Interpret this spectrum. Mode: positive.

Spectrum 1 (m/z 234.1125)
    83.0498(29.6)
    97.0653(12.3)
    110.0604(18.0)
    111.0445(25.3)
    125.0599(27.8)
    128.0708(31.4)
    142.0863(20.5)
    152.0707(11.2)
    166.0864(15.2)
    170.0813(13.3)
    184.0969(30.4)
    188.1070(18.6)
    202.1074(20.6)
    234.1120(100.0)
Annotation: The ion is C13H16NO3+. Confidence 1.00. RT 126 s.
Assigned peaks: 83.0498: C5H7O+ (loss of C8H9NO2); 97.0653: C6H9O+ (loss of C7H7NO2); 110.0604: C6H8NO+ (loss of C7H8O2); 111.0445: C6H7O2+ (loss of C7H9NO); 125.0599: C7H9O2+ (loss of C6H7NO); 128.0708: C6H10NO2+ (loss of C7H6O); 142.0863: C7H12NO2+ (loss of C6H4O); 152.0707: C8H10NO2+ (loss of C5H6O); 166.0864: C9H12NO2+ (loss of C4H4O); 170.0813: C8H12NO3+ (loss of C5H4); 184.0969: C9H14NO3+ (loss of C4H2); 188.1070: C12H14NO+ (loss of CH2O2); 234.1120: C13H16NO3+ precursor

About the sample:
Source given for the study: environmental samples
Mass spectrometer: Q Exactive
Preparation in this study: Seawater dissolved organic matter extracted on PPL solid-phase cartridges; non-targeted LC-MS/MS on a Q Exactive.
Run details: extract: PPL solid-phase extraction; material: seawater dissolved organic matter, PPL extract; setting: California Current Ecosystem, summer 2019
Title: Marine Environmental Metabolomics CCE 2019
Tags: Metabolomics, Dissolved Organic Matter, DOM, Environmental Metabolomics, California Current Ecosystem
